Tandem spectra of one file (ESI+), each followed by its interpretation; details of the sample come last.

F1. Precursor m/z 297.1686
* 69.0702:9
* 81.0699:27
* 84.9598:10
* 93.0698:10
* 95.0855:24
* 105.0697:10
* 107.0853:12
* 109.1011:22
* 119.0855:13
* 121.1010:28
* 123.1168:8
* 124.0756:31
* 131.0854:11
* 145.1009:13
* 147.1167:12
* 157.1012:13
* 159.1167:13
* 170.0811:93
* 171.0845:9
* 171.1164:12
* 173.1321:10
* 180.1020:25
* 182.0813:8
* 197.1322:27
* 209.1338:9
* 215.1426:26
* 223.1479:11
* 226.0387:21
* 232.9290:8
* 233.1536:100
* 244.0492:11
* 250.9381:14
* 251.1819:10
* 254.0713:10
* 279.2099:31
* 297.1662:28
Composition C16H25O5+; not identified further. RT = 228 s.
Fragment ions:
  297.1662 = C16H25O5+ precursor
  233.1536 = C15H21O2+ (loss of CH2O2 + H2O)
  215.1426 = C15H19O+ (loss of CH6O4)
  197.1322 = C15H17+
  173.1321 = C13H17+
  171.1164 = C13H15+
  159.1167 = C12H15+
  157.1012 = C12H13+
  147.1167 = C11H15+
  145.1009 = C11H13+
  131.0854 = C10H11+
  123.1168 = C9H15+
  121.1010 = C9H13+
  119.0855 = C9H11+
  109.1011 = C8H13+
  107.0853 = C8H11+
  105.0697 = C8H9+
  95.0855 = C7H11+
  93.0698 = C7H9+
  81.0699 = C6H9+
  69.0702 = C5H9+

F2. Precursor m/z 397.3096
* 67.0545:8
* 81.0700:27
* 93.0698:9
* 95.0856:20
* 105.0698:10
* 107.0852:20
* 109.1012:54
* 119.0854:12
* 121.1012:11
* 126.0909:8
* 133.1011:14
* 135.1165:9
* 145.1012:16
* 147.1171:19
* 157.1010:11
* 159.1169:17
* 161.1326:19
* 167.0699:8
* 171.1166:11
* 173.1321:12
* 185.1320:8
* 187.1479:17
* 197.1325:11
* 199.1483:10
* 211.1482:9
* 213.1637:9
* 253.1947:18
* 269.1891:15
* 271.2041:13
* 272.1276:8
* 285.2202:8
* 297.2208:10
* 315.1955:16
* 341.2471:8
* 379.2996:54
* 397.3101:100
Composition C27H41O2+; not identified further. RT = 219 s.
Fragment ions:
  397.3101 = C27H41O2+ precursor
  379.2996 = C27H39O+ (loss of H2O)
  341.2471 = C23H33O2+ (loss of C4H8)
  297.2208 = C21H29O+
  285.2202 = C20H29O+
  269.1891 = C19H25O+
  253.1947 = C19H25+
  213.1637 = C16H21+
  211.1482 = C16H19+
  199.1483 = C15H19+
  197.1325 = C15H17+
  187.1479 = C14H19+
  185.1320 = C14H17+
  173.1321 = C13H17+
  171.1166 = C13H15+
  161.1326 = C12H17+
  159.1169 = C12H15+
  157.1010 = C12H13+
  147.1171 = C11H15+
  145.1012 = C11H13+
  135.1165 = C10H15+
  133.1011 = C10H13+
  121.1012 = C9H13+
  119.0854 = C9H11+
  109.1012 = C8H13+
  107.0852 = C8H11+
  105.0698 = C8H9+
  95.0856 = C7H11+
  93.0698 = C7H9+
  81.0700 = C6H9+
  67.0545 = C5H7+

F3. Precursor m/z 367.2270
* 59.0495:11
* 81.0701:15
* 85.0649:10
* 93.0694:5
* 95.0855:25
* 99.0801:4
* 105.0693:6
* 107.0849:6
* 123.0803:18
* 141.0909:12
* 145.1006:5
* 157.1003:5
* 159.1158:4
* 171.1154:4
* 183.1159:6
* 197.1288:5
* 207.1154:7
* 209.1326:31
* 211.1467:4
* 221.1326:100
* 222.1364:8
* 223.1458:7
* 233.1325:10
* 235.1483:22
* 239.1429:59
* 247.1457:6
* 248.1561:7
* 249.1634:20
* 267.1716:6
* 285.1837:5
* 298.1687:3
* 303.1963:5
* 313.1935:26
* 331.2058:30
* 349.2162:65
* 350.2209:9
Tentative composition C24H31O3+. RT = 226 s.
Fragment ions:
  349.2162 = C24H29O2+ (loss of H2O)
  331.2058 = C24H27O+ (loss of 2 H2O)
  303.1963 = C19H27O3+ (loss of C5H4)
  285.1837 = C19H25O2+ (loss of C5H6O)
  249.1634 = C19H21+
  239.1429 = C17H19O+
  235.1483 = C18H19+
  233.1325 = C18H17+
  221.1326 = C17H17+
  209.1326 = C16H17+
  183.1159 = C14H15+
  157.1003 = C12H13+
  145.1006 = C11H13+
  141.0909 = C8H13O2+
  123.0803 = C8H11O+
  107.0849 = C8H11+
  105.0693 = C8H9+
  99.0801 = C6H11O+
  95.0855 = C7H11+
  93.0694 = C7H9+
  85.0649 = C5H9O+
  81.0701 = C6H9+
  59.0495 = C3H7O+

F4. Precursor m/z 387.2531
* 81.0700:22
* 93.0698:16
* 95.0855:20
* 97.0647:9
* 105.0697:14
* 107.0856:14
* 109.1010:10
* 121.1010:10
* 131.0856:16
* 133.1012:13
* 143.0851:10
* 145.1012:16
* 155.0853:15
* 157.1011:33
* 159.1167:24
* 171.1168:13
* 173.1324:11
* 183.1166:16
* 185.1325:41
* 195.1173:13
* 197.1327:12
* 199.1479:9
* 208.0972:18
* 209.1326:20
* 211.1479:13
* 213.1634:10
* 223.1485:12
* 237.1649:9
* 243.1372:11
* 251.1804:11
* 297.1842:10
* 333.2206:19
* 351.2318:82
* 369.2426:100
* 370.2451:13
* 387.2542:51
Composition C24H35O4+; not identified further. RT = 218 s.
Fragment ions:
  387.2542 = C24H35O4+ precursor
  369.2426 = C24H33O3+ (loss of H2O)
  351.2318 = C24H31O2+ (loss of 2 H2O)
  333.2206 = C24H29O+ (loss of 3 H2O)
  297.1842 = C20H25O2+ (loss of C4H10O2)
  251.1804 = C19H23+
  243.1372 = C16H19O2+
  223.1485 = C17H19+
  213.1634 = C16H21+
  211.1479 = C16H19+
  209.1326 = C16H17+
  199.1479 = C15H19+
  197.1327 = C15H17+
  195.1173 = C15H15+
  185.1325 = C14H17+
  183.1166 = C14H15+
  173.1324 = C13H17+
  171.1168 = C13H15+
  159.1167 = C12H15+
  157.1011 = C12H13+
  155.0853 = C12H11+
  145.1012 = C11H13+
  143.0851 = C11H11+
  133.1012 = C10H13+
  131.0856 = C10H11+
  121.1010 = C9H13+
  109.1010 = C8H13+
  107.0856 = C8H11+
  105.0697 = C8H9+
  97.0647 = C6H9O+
  95.0855 = C7H11+
  93.0698 = C7H9+
  81.0700 = C6H9+

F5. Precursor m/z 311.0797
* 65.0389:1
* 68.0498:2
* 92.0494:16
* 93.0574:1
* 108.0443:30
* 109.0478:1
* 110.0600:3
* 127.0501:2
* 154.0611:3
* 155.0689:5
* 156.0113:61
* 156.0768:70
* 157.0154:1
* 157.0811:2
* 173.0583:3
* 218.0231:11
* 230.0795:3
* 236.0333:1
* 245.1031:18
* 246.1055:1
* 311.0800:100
[M+H]+ of Sulfadimethoxine (C12H14N4O4S); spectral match. COc1cc(NS(=O)(=O)c2ccc(N)cc2)nc(OC)n1 The isomer Sulfadoxine (COc1ncnc(NS(=O)(=O)c2ccc(N)cc2)c1OC) fits about as well. RT = 216 s.
Fragment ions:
  311.0800 = C12H15N4O4S+ precursor
  245.1031 = C12H13N4O2+ (loss of H2O2S)
  218.0231 = C6H8N3O4S+ (loss of C6H7N)
  156.0768 = C6H10N3O2+
  156.0113 = C6H6NO2S+
  154.0611 = C6H8N3O2+
  127.0501 = C5H7N2O2+
  110.0600 = C6H8NO+
  108.0443 = C6H6NO+
  92.0494 = C6H6N+
  65.0389 = C5H5+

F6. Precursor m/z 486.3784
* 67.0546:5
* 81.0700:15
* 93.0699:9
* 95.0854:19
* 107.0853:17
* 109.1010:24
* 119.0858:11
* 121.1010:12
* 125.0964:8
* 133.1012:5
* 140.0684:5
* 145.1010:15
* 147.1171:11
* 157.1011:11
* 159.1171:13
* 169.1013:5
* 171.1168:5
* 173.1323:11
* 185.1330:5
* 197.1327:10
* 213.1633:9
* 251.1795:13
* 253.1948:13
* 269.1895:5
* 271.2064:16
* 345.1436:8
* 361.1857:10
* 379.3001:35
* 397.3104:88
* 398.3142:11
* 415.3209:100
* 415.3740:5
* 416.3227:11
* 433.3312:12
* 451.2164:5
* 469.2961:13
Likely formula C27H48O6 ([M+NH4]+, ion C27H52NO6+). RT = 220 s.
Fragment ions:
  433.3312 = C27H45O4+ (loss of 2 H2O + NH3)
  415.3209 = C27H43O3+ (loss of H9NO3)
  397.3104 = C27H41O2+ (loss of H11NO4)
  253.1948 = C19H25+
  251.1795 = C19H23+
  213.1633 = C16H21+
  197.1327 = C15H17+
  185.1330 = C14H17+
  173.1323 = C13H17+
  171.1168 = C13H15+
  169.1013 = C13H13+
  159.1171 = C12H15+
  157.1011 = C12H13+
  147.1171 = C11H15+
  145.1010 = C11H13+
  133.1012 = C10H13+
  125.0964 = C8H13O+
  121.1010 = C9H13+
  119.0858 = C9H11+
  109.1010 = C8H13+
  107.0853 = C8H11+
  95.0854 = C7H11+
  93.0699 = C7H9+
  81.0700 = C6H9+
  67.0546 = C5H7+

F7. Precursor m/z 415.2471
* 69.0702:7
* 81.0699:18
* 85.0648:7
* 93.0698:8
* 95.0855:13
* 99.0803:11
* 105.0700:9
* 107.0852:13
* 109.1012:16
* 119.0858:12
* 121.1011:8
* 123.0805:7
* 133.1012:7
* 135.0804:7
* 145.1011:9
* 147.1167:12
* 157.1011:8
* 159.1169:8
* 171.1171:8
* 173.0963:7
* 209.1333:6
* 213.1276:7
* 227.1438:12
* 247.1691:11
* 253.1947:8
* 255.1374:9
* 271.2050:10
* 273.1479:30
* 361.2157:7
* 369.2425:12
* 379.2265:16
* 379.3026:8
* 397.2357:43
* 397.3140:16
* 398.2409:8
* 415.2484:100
Composition C25H35O5+; not identified further. RT = 222 s.
Fragment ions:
  415.2484 = C25H35O5+ precursor
  397.2357 = C25H33O4+ (loss of H2O)
  379.2265 = C25H31O3+ (loss of 2 H2O)
  369.2425 = C24H33O3+ (loss of CH2O2)
  361.2157 = C25H29O2+ (loss of 3 H2O)
  273.1479 = C17H21O3+
  271.2050 = C19H27O+
  255.1374 = C17H19O2+
  253.1947 = C19H25+
  247.1691 = C16H23O2+
  227.1438 = C16H19O+
  213.1276 = C15H17O+
  209.1333 = C16H17+
  173.0963 = C12H13O+
  171.1171 = C13H15+
  159.1169 = C12H15+
  157.1011 = C12H13+
  147.1167 = C11H15+
  145.1011 = C11H13+
  135.0804 = C9H11O+
  133.1012 = C10H13+
  123.0805 = C8H11O+
  121.1011 = C9H13+
  119.0858 = C9H11+
  109.1012 = C8H13+
  107.0852 = C8H11+
  105.0700 = C8H9+
  99.0803 = C6H11O+
  95.0855 = C7H11+
  93.0698 = C7H9+
  85.0648 = C5H9O+
  81.0699 = C6H9+
  69.0702 = C5H9+

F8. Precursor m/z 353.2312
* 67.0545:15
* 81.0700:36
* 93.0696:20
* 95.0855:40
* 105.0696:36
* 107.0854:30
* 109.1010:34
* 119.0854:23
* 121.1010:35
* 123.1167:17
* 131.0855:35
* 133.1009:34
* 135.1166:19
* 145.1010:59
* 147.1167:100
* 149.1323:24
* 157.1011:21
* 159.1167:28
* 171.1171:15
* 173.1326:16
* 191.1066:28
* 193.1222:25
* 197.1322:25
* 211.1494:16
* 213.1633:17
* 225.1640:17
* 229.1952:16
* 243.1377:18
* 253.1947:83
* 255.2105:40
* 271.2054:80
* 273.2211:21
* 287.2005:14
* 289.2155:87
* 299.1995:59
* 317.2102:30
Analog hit: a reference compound | C=CC1(C)CC(O)C2(CCC3C(C)(C(=O)O)CCCC3(C)C2=O)C1 | [M+H]+ | delta +18.0106 | +H2O. That gives C20H33O5+. The formula is firmer than the structure. RT = 218 s.
Fragment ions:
  317.2102 = C20H29O3+ (loss of 2 H2O)
  299.1995 = C20H27O2+ (loss of 3 H2O)
  289.2155 = C19H29O2+ (loss of CH2O2 + H2O)
  273.2211 = C19H29O+ (loss of CH4O4)
  271.2054 = C19H27O+ (loss of CH6O4)
  255.2105 = C19H27+ (loss of CH6O5)
  253.1947 = C19H25+
  229.1952 = C17H25+
  193.1222 = C12H17O2+
  173.1326 = C13H17+
  171.1171 = C13H15+
  159.1167 = C12H15+
  157.1011 = C12H13+
  149.1323 = C11H17+
  147.1167 = C11H15+
  145.1010 = C11H13+
  135.1166 = C10H15+
  133.1009 = C10H13+
  131.0855 = C10H11+
  123.1167 = C9H15+
  121.1010 = C9H13+
  119.0854 = C9H11+
  109.1010 = C8H13+
  107.0854 = C8H11+
  105.0696 = C8H9+

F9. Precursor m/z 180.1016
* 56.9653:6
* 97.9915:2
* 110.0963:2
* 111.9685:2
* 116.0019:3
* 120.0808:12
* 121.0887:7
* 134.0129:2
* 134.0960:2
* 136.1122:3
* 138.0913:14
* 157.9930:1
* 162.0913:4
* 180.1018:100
Composition C10H14NO2+; not identified further. RT = 219 s.
Fragment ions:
  180.1018 = C10H14NO2+ precursor
  162.0913 = C10H12NO+ (loss of H2O)
  138.0913 = C8H12NO+ (loss of C2H2O)
  136.1122 = C9H14N+ (loss of CO2)
  134.0960 = C9H12N+ (loss of CH2O2)
  121.0887 = C8H11N+•
  120.0808 = C8H10N+ (loss of C2H4O2)
  110.0963 = C7H12N+ (loss of C3H2O2)

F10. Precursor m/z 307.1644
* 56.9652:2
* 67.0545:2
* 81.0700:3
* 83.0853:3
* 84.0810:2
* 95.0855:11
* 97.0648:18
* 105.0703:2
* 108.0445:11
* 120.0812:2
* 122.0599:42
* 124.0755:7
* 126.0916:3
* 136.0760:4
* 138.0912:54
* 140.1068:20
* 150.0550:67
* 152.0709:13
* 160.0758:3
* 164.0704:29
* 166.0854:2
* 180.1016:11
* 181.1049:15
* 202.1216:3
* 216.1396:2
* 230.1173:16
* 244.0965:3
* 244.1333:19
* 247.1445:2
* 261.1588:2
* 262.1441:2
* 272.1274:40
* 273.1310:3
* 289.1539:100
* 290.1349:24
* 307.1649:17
Composition C16H23N2O4+; not identified further. RT = 213 s.
Fragment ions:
  307.1649 = C16H23N2O4+ precursor
  289.1539 = C16H21N2O3+ (loss of H2O)
  272.1274 = C16H18NO3+ (loss of H2O + NH3)
  244.1333 = C15H18NO2+ (loss of CH5NO2)
  230.1173 = C14H16NO2+ (loss of C2H7NO2)
  180.1016 = C10H14NO2+
  164.0704 = C9H10NO2+
  152.0709 = C8H10NO2+
  150.0550 = C8H8NO2+
  140.1068 = C8H14NO+
  138.0912 = C8H12NO+
  124.0755 = C7H10NO+
  122.0599 = C7H8NO+
  108.0445 = C6H6NO+
  97.0648 = C6H9O+
  95.0855 = C7H11+

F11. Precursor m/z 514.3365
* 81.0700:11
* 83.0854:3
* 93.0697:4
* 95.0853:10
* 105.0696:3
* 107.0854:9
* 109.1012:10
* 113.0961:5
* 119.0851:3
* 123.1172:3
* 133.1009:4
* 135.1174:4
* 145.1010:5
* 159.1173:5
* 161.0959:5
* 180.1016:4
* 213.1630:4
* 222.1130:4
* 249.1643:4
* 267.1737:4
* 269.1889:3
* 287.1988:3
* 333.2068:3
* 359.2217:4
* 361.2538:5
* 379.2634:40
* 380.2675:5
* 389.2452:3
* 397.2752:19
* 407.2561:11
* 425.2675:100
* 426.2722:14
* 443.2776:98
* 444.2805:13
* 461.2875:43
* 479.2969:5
Likely formula C27H44O8 ([M+NH4]+, ion C27H48NO8+). RT = 224 s.
Fragment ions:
  443.2776 = C27H39O5+ (loss of H9NO3)
  425.2675 = C27H37O4+ (loss of H11NO4)
  397.2752 = C26H37O3+
  379.2634 = C26H35O2+
  180.1016 = C10H14NO2+
  161.0959 = C11H13O+
  159.1173 = C12H15+
  145.1010 = C11H13+
  133.1009 = C10H13+
  113.0961 = C7H13O+
  109.1012 = C8H13+
  107.0854 = C8H11+
  95.0853 = C7H11+
  93.0697 = C7H9+
  81.0700 = C6H9+

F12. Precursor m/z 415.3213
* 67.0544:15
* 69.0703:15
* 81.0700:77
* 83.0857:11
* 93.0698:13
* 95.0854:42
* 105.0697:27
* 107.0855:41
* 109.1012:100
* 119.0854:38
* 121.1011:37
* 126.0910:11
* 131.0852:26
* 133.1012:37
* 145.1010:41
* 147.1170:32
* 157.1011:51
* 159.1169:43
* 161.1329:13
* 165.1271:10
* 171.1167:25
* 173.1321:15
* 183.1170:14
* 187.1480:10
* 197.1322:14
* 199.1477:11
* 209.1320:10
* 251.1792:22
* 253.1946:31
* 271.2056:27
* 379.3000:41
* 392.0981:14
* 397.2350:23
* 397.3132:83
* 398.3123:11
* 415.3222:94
Composition C27H43O3+; not identified further. RT = 217 s.
Fragment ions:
  415.3222 = C27H43O3+ precursor
  379.3000 = C27H39O+ (loss of 2 H2O)
  271.2056 = C19H27O+
  253.1946 = C19H25+
  209.1320 = C16H17+
  199.1477 = C15H19+
  197.1322 = C15H17+
  187.1480 = C14H19+
  183.1170 = C14H15+
  173.1321 = C13H17+
  171.1167 = C13H15+
  165.1271 = C11H17O+
  161.1329 = C12H17+
  159.1169 = C12H15+
  157.1011 = C12H13+
  147.1170 = C11H15+
  145.1010 = C11H13+
  133.1012 = C10H13+
  131.0852 = C10H11+
  121.1011 = C9H13+
  119.0854 = C9H11+
  109.1012 = C8H13+
  107.0855 = C8H11+
  105.0697 = C8H9+
  95.0854 = C7H11+
  93.0698 = C7H9+
  83.0857 = C6H11+
  81.0700 = C6H9+
  69.0703 = C5H9+
  67.0544 = C5H7+

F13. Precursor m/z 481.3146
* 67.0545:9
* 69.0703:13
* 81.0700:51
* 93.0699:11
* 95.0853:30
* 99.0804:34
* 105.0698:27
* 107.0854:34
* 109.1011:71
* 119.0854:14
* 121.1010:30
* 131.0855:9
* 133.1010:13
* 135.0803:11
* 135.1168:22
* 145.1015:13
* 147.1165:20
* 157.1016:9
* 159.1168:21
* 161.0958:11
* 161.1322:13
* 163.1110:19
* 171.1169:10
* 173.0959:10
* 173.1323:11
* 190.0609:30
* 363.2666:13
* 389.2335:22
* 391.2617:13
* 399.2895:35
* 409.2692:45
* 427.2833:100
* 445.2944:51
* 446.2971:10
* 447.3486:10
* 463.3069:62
Composition C27H45O7+; not identified further. RT = 222 s.
Fragment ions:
  463.3069 = C27H43O6+ (loss of H2O)
  445.2944 = C27H41O5+ (loss of 2 H2O)
  427.2833 = C27H39O4+ (loss of 3 H2O)
  399.2895 = C26H39O3+ (loss of CH6O4)
  391.2617 = C27H35O2+ (loss of H10O5)
  363.2666 = C26H35O+
  173.1323 = C13H17+
  173.0959 = C12H13O+
  171.1169 = C13H15+
  163.1110 = C11H15O+
  161.1322 = C12H17+
  161.0958 = C11H13O+
  159.1168 = C12H15+
  157.1016 = C12H13+
  147.1165 = C11H15+
  145.1015 = C11H13+
  135.1168 = C10H15+
  135.0803 = C9H11O+
  133.1010 = C10H13+
  131.0855 = C10H11+
  121.1010 = C9H13+
  119.0854 = C9H11+
  109.1011 = C8H13+
  107.0854 = C8H11+
  105.0698 = C8H9+
  99.0804 = C6H11O+
  95.0853 = C7H11+
  93.0699 = C7H9+
  81.0700 = C6H9+
  69.0703 = C5H9+
  67.0545 = C5H7+
Ranked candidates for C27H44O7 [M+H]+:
  CC(C(O)CCC(C)(C)O)C1CCC2(O)C3=CC(=O)C4CC(O)C(O)C(O)C4(C)C3CCC12C 0.08
  Ecdysterone, CC(C)(O)CCC(O)C(C)(O)C1CCC2(O)C3=CC(=O)C4CC(O)C(O)CC4(C)C3CCC12C 0.03
  not listed 0.89

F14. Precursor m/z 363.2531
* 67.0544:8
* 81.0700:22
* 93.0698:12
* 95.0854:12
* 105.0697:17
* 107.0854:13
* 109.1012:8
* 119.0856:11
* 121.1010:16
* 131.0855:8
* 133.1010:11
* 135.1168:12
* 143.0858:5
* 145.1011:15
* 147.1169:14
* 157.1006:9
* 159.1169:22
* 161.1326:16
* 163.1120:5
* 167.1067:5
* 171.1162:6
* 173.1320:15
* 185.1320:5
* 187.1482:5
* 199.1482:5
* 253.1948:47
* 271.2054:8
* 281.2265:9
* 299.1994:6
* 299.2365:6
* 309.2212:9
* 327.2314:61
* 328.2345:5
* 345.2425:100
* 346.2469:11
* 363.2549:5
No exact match. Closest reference: cholic acid, CC(CCC(=O)O)C1CCC2C3C(O)CC4CC(O)CCC4(C)C3CC(O)C12C ([M+H-H2O]+ 391.2843), shifted by -28.0313 (-C2H4). That gives C22H35O4+. Treat the relationship as a lead only. RT = 214 s.
Fragment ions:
  363.2549 = C22H35O4+ precursor
  345.2425 = C22H33O3+ (loss of H2O)
  327.2314 = C22H31O2+ (loss of 2 H2O)
  309.2212 = C22H29O+ (loss of 3 H2O)
  281.2265 = C21H29+ (loss of CH6O4)
  199.1482 = C15H19+
  187.1482 = C14H19+
  185.1320 = C14H17+
  173.1320 = C13H17+
  171.1162 = C13H15+
  161.1326 = C12H17+
  159.1169 = C12H15+
  157.1006 = C12H13+
  147.1169 = C11H15+
  145.1011 = C11H13+
  143.0858 = C11H11+
  135.1168 = C10H15+
  133.1010 = C10H13+
  131.0855 = C10H11+
  121.1010 = C9H13+
  119.0856 = C9H11+
  109.1012 = C8H13+
  107.0854 = C8H11+
  105.0697 = C8H9+
  95.0854 = C7H11+
  93.0698 = C7H9+
  81.0700 = C6H9+
  67.0544 = C5H7+

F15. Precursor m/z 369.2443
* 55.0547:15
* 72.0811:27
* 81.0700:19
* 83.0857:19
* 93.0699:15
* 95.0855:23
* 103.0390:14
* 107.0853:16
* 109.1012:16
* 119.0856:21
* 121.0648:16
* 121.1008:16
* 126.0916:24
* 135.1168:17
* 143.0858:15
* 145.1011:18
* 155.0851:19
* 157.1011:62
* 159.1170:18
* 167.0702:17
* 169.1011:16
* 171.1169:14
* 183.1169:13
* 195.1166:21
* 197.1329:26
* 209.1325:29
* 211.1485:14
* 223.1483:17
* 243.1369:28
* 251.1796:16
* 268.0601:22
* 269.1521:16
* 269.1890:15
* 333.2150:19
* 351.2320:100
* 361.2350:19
Composition C24H33O3+; not identified further. RT = 230 s.
Fragment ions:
  351.2320 = C24H31O2+ (loss of H2O)
  269.1890 = C19H25O+
  251.1796 = C19H23+
  243.1369 = C16H19O2+
  223.1483 = C17H19+
  211.1485 = C16H19+
  209.1325 = C16H17+
  197.1329 = C15H17+
  195.1166 = C15H15+
  183.1169 = C14H15+
  171.1169 = C13H15+
  169.1011 = C13H13+
  167.0702 = C9H11O3+
  159.1170 = C12H15+
  157.1011 = C12H13+
  155.0851 = C12H11+
  145.1011 = C11H13+
  143.0858 = C11H11+
  135.1168 = C10H15+
  121.1008 = C9H13+
  121.0648 = C8H9O+
  119.0856 = C9H11+
  109.1012 = C8H13+
  107.0853 = C8H11+
  103.0390 = C4H7O3+
  95.0855 = C7H11+
  93.0699 = C7H9+
  83.0857 = C6H11+
  81.0700 = C6H9+
  55.0547 = C4H7+

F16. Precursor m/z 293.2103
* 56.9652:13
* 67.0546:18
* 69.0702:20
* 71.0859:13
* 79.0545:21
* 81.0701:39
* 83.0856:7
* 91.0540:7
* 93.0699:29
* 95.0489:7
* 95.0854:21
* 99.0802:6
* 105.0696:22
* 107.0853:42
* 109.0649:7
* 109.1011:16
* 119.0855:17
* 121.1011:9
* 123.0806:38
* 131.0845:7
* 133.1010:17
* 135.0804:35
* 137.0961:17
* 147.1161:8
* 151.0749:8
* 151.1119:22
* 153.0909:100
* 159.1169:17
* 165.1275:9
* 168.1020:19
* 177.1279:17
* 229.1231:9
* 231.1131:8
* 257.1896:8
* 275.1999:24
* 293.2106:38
Composition C18H29O3+; not identified further. RT = 214 s.
Fragment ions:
  293.2106 = C18H29O3+ precursor
  275.1999 = C18H27O2+ (loss of H2O)
  257.1896 = C18H25O+ (loss of 2 H2O)
  177.1279 = C12H17O+
  165.1275 = C11H17O+
  159.1169 = C12H15+
  153.0909 = C9H13O2+
  151.1119 = C10H15O+
  151.0749 = C9H11O2+
  147.1161 = C11H15+
  137.0961 = C9H13O+
  135.0804 = C9H11O+
  133.1010 = C10H13+
  131.0845 = C10H11+
  123.0806 = C8H11O+
  121.1011 = C9H13+
  119.0855 = C9H11+
  109.1011 = C8H13+
  109.0649 = C7H9O+
  107.0853 = C8H11+
  105.0696 = C8H9+
  99.0802 = C6H11O+
  95.0854 = C7H11+
  95.0489 = C6H7O+
  93.0699 = C7H9+
  91.0540 = C7H7+
  83.0856 = C6H11+
  81.0701 = C6H9+
  79.0545 = C6H7+
  71.0859 = C5H11+
  69.0702 = C5H9+
  67.0546 = C5H7+

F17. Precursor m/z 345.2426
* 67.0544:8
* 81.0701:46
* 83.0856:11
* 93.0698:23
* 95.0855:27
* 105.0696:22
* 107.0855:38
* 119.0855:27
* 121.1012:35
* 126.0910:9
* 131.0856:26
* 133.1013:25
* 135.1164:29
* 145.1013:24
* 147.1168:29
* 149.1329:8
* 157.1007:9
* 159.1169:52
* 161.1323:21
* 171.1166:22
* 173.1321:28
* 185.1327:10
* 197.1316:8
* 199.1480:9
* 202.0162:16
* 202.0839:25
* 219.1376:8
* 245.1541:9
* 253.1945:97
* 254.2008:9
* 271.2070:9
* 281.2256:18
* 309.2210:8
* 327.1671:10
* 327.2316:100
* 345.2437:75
Composition C22H33O3+; not identified further. RT = 215 s.
Fragment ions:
  345.2437 = C22H33O3+ precursor
  327.2316 = C22H31O2+ (loss of H2O)
  309.2210 = C22H29O+ (loss of 2 H2O)
  281.2256 = C21H29+ (loss of CH2O2 + H2O)
  253.1945 = C19H25+ (loss of C3H8O3)
  245.1541 = C16H21O2+
  219.1376 = C14H19O2+
  199.1480 = C15H19+
  197.1316 = C15H17+
  185.1327 = C14H17+
  173.1321 = C13H17+
  171.1166 = C13H15+
  161.1323 = C12H17+
  159.1169 = C12H15+
  157.1007 = C12H13+
  149.1329 = C11H17+
  147.1168 = C11H15+
  145.1013 = C11H13+
  135.1164 = C10H15+
  133.1013 = C10H13+
  131.0856 = C10H11+
  121.1012 = C9H13+
  119.0855 = C9H11+
  107.0855 = C8H11+
  105.0696 = C8H9+
  95.0855 = C7H11+
  93.0698 = C7H9+
  83.0856 = C6H11+
  81.0701 = C6H9+
  67.0544 = C5H7+

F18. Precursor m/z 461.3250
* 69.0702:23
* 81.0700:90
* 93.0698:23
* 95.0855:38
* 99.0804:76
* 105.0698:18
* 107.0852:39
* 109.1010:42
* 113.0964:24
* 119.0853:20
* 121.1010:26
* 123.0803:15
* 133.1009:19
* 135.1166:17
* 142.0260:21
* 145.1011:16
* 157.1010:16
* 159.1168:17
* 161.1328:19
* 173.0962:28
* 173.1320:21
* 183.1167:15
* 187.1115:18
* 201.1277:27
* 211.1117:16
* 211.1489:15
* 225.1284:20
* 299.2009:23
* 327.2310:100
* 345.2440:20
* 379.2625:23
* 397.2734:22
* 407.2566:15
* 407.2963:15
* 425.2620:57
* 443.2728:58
Composition C28H45O5+; not identified further. Likely class: Steroids and steroid derivatives. RT = 231 s.
Fragment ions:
  397.2734 = C26H37O3+ (loss of C2H8O2)
  379.2625 = C26H35O2+ (loss of C2H10O3)
  327.2310 = C22H31O2+
  299.2009 = C20H27O2+
  225.1284 = C16H17O+
  211.1489 = C16H19+
  211.1117 = C15H15O+
  201.1277 = C14H17O+
  187.1115 = C13H15O+
  183.1167 = C14H15+
  173.1320 = C13H17+
  173.0962 = C12H13O+
  161.1328 = C12H17+
  159.1168 = C12H15+
  157.1010 = C12H13+
  145.1011 = C11H13+
  142.0260 = C6H6O4+•
  135.1166 = C10H15+
  133.1009 = C10H13+
  123.0803 = C8H11O+
  121.1010 = C9H13+
  119.0853 = C9H11+
  113.0964 = C7H13O+
  109.1010 = C8H13+
  107.0852 = C8H11+
  105.0698 = C8H9+
  99.0804 = C6H11O+
  95.0855 = C7H11+
  93.0698 = C7H9+
  81.0700 = C6H9+
  69.0702 = C5H9+

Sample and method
Source: Rattus norvegicus
Mass spectrometer: maXis
Preparation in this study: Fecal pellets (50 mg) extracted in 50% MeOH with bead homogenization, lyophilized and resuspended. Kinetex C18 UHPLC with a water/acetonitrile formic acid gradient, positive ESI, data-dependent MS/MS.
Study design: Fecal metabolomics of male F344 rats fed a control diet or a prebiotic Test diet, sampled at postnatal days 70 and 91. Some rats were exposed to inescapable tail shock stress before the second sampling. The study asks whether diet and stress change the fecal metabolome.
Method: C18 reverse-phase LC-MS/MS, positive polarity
Material: feces
Data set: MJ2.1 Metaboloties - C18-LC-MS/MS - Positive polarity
Tags: MJ2.1 metabolites
